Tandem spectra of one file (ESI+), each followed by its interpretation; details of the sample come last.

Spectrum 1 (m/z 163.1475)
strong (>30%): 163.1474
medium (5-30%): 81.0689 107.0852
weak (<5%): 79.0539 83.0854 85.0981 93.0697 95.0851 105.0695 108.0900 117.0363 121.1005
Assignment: Fragments: 121.1005 C9H13+, 107.0852 C8H11+, 95.0851 C7H11+, 81.0689 C6H9+. Composition C12H19+; not identified further. It comes off at 7.9 min.

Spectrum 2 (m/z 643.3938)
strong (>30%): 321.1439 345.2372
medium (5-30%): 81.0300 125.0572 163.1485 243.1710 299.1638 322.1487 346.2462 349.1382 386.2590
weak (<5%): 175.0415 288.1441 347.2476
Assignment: Unknown. It comes off at 8.2 min.

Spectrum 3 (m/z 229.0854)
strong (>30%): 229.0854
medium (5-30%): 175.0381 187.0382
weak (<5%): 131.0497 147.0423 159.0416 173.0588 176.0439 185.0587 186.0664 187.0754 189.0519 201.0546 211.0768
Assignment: Composition C14H13O3+; not identified further. It comes off at 8.2 min.

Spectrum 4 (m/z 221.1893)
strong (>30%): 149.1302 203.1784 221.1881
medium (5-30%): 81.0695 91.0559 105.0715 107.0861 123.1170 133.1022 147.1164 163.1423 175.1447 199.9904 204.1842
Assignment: Main product ions: 203.1784 C15H23+, 147.1164 C11H15+, 81.0695 C6H9+. Composition C15H25O+; not identified further. It comes off at 7.5 min.
Ranked candidates for C15H24O [M+H]+: 24% b-Caryophyllene oxide, C=C1CCC2OC2(C)CCC2C1CC2(C)C; 76% not listed

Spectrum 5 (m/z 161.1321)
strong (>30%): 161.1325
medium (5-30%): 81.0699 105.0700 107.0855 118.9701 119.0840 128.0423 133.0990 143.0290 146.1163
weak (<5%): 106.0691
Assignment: Composition C12H17+; not identified further. It comes off at 8.6 min.

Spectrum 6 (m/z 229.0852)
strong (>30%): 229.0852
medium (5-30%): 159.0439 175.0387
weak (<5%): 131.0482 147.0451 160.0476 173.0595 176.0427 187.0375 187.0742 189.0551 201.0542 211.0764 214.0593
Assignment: Main product ions: 187.0375 C11H7O3+, 175.0387 C10H7O3+, 159.0439 C10H7O2+. Composition C14H13O3+; not identified further. Class: Coumarins and derivatives. It comes off at 8.8 min.

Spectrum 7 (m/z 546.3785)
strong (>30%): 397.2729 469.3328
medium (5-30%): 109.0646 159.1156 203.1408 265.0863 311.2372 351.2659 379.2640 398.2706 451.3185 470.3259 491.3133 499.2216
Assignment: Composition C32H52NO6+; not identified further. It comes off at 7.6 min.

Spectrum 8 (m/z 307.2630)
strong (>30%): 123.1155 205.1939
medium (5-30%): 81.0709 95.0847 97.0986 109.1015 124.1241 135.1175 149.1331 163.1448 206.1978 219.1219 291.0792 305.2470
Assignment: Composition C20H35O2+; not identified further. It comes off at 8.4 min.

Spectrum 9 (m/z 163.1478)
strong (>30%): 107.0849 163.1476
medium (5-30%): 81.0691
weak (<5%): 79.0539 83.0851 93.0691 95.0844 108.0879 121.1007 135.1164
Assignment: Peaks explained: 107.0849 C8H11+, 81.0691 C6H9+. Composition C12H19+; not identified further. It comes off at 8.0 min.

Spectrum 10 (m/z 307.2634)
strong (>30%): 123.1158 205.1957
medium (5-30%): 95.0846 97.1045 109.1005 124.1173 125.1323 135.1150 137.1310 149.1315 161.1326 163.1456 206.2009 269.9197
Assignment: Composition C20H35O2+; not identified further. It comes off at 8.5 min.

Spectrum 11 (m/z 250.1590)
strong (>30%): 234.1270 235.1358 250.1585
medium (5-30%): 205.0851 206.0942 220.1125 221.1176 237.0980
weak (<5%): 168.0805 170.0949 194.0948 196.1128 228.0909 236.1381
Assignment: Fragments: 234.1270 C17H16N+, 220.1125 C16H14N+. Composition C18H20N+; not identified further. It comes off at 8.8 min.

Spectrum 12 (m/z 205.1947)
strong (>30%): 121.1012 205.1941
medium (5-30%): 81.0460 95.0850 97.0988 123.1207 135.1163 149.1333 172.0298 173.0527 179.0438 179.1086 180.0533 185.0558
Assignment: Fragments: 149.1333 C11H17+, 135.1163 C10H15+, 121.1012 C9H13+, 95.0850 C7H11+. Composition C15H25+; not identified further. It comes off at 7.7 min.

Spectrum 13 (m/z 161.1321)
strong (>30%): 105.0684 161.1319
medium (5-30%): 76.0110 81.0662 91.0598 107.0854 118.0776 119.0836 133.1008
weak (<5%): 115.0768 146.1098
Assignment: Fragments: 133.1008 C10H13+, 107.0854 C8H11+, 105.0684 C8H9+. Composition C12H17+; not identified further. It comes off at 8.7 min.

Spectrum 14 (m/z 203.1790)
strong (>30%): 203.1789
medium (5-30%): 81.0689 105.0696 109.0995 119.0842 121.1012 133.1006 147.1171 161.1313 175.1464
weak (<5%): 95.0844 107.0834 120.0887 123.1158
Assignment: Composition C15H23+; not identified further. It comes off at 7.9 min.

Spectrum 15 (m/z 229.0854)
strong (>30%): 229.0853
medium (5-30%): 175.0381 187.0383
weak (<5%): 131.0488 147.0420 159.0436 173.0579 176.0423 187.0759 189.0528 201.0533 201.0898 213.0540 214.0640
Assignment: Composition C14H13O3+; not identified further. It comes off at 8.2 min.

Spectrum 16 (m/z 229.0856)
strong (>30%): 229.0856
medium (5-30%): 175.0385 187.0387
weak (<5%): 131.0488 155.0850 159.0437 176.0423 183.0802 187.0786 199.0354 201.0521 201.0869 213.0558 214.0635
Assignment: Fragment formulas: 187.0387 C11H7O3+, 175.0385 C10H7O3+, 159.0437 C10H7O2+. Composition C14H13O3+; not identified further. It comes off at 8.8 min.

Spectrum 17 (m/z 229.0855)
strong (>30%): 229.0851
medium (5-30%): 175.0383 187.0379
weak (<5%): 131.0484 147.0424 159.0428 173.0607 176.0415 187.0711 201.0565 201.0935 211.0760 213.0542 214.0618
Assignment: Fragment formulas: 187.0379 C11H7O3+, 175.0383 C10H7O3+, 159.0428 C10H7O2+, 131.0484 C9H7O+. Composition C14H13O3+; not identified further. It comes off at 8.2 min.

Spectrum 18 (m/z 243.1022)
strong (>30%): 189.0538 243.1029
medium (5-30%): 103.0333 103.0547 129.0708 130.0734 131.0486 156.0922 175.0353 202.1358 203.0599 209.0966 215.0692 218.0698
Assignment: Peaks explained: 189.0538 C11H9O3+, 131.0486 C9H7O+, 129.0708 C10H9+. Composition C15H15O3+; not identified further. Class: Coumarins and derivatives. It comes off at 8.9 min.
Ranked candidates for C15H16O4 [M+H-H2O]+: 19% Auraptenol, C=C(C)C(O)Cc1c(OC)ccc2ccc(=O)oc12; 81% not listed

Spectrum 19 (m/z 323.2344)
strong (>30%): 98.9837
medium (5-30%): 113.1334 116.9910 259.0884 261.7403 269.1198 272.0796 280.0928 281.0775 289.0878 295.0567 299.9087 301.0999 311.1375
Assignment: Assigned ions: 113.1334 C8H17+, 98.9837 H4O4P+. Composition C16H36O4P+; not identified further. It comes off at 7.9 min.
Ranked candidates for C16H35O4P [M+H]+: 24% Bis(2-ethylhexyl) phosphate, CCCCC(CC)COP(=O)(O)OCC(CC)CCCC; 76% not listed

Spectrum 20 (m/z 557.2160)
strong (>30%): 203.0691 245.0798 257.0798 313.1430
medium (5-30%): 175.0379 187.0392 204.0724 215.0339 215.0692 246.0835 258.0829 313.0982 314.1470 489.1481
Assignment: Fragment formulas: 313.1430 C19H21O4+, 257.0798 C15H13O4+, 245.0798 C14H13O4+, 203.0691 C12H11O3+, 187.0392 C11H7O3+, 175.0379 C10H7O3+. Likely formula C33H32O8 ([M+H]+, ion C33H33O8+). It comes off at 8.1 min.
Ranked candidates for C33H32O8 [M+H]+: 19% C=CC(C)(C)c1c2c(c(OC3c4c(ccc5ccc(=O)oc45)OC(C)(C)C3O)c3ccc(=O)oc13)C=CC(C)(C)O2; 81% not listed

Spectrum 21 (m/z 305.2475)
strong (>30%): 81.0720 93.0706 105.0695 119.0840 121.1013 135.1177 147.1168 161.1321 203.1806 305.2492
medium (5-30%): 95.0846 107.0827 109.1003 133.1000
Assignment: Fragments: 203.1806 C15H23+, 147.1168 C11H15+. Composition C20H33O2+; not identified further. It comes off at 8.4 min.

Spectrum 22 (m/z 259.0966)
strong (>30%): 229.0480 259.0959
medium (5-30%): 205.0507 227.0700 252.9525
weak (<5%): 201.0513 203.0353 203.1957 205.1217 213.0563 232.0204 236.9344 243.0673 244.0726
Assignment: Composition C15H15O4+; not identified further. It comes off at 7.5 min.
Ranked candidates for C15H14O4 [M+H]+: 24% Xanthoxyletin, COc1c2c(cc3oc(=O)ccc13)OC(C)(C)C=C2; 14% Alloxanthoxyletin, COc1cc2oc(=O)ccc2c2c1C=CC(C)(C)O2; 7% 5-Methoxyseselin, COc1cc2c(c3oc(=O)ccc13)C=CC(C)(C)O2; 5% 4-methoxy-8,8-dimethylpyrano[2,3-f]chromen-2-one, COc1cc(=O)oc2c3c(ccc12)OC(C)(C)C=C3; 50% not listed

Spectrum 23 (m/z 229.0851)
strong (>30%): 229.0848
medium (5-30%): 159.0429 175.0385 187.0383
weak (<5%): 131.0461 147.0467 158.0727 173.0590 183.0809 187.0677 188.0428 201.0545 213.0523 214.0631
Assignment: Likely formula C14H12O3 ([M+H]+, ion C14H13O3+). It comes off at 8.8 min.
Ranked candidates for C14H12O3 [M+H]+: 9% Seselin, CC1(C)C=Cc2c(ccc3ccc(=O)oc23)O1; 9% Xanthyletin, CC1(C)C=Cc2cc3ccc(=O)oc3cc2O1; 82% not listed

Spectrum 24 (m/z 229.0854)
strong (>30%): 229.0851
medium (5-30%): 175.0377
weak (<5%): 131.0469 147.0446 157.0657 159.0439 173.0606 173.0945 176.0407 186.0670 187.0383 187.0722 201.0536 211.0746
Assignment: Peaks explained: 201.0536 C12H9O3+, 187.0383 C11H7O3+, 175.0377 C10H7O3+, 173.0606 C11H9O2+, 159.0439 C10H7O2+, 147.0446 C9H7O2+. Likely formula C14H12O3 ([M+H]+, ion C14H13O3+). It comes off at 7.6 min.
Ranked candidates for C14H12O3 [M+H]+: 19% Seselin, CC1(C)C=Cc2c(ccc3ccc(=O)oc23)O1; 11% Xanthyletin, CC1(C)C=Cc2cc3ccc(=O)oc3cc2O1; 70% not listed

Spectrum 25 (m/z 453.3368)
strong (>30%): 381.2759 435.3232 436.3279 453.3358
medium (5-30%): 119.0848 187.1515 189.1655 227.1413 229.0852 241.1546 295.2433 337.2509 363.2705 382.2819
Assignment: Composition C30H45O3+; not identified further. It comes off at 8.7 min.

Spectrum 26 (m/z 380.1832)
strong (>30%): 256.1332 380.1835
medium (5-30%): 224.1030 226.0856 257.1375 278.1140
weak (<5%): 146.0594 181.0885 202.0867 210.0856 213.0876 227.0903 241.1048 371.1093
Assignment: Likely formula C21H27NO4 ([M+Na]+, ion C21H27NNaO4+). Class: Quinolines and derivatives. It comes off at 7.5 min.

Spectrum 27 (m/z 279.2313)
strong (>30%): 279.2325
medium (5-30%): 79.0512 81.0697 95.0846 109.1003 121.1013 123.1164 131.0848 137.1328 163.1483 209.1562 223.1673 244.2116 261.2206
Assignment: Assigned ions: 123.1164 C9H15+, 109.1003 C8H13+, 95.0846 C7H11+. Composition C18H31O2+; not identified further. It comes off at 9.0 min.

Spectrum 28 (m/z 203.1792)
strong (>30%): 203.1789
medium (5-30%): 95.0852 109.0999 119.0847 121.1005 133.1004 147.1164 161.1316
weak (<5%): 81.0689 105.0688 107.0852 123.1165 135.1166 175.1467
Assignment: Composition C15H23+; not identified further. It comes off at 8.0 min.

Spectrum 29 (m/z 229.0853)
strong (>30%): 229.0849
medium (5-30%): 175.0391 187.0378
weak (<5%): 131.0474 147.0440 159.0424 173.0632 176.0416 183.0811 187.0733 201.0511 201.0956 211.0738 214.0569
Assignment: Assigned ions: 187.0378 C11H7O3+, 175.0391 C10H7O3+. Composition C14H13O3+; not identified further. It comes off at 8.8 min.

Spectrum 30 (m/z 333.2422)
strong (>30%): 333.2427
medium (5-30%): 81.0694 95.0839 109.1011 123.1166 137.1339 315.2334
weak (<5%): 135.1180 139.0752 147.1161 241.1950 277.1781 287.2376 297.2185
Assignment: Composition C21H33O3+; not identified further. It comes off at 9.1 min.

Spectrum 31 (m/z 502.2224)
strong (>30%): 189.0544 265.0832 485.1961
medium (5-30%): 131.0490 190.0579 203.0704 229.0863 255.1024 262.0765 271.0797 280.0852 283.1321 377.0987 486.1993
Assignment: Likely formula C30H28O6 ([M+NH4]+, ion C30H32NO6+). Class: Coumarins and derivatives. It comes off at 7.8 min.

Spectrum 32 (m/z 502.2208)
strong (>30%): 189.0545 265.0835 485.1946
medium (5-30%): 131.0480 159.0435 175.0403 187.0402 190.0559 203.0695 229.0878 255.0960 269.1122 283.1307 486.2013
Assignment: Likely formula C30H28O6 ([M+NH4]+, ion C30H32NO6+). Class: Coumarins and derivatives. It comes off at 7.8 min.

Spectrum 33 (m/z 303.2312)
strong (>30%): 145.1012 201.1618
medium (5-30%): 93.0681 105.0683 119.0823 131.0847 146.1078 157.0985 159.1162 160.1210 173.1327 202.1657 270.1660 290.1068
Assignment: Composition C20H31O2+; not identified further. It comes off at 7.9 min.

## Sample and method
Organism: Citrus sinensis
Instrument: maXis 4G
Preparation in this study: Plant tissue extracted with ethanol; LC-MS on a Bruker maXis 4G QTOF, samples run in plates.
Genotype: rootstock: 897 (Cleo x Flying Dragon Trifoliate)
Material: Roots
Hlb disease rating: 3
Strain: Ruby Red
Health: Non-Survivor
Project: UCR citrus Valencia Citron 2D leaf mapping
Accession: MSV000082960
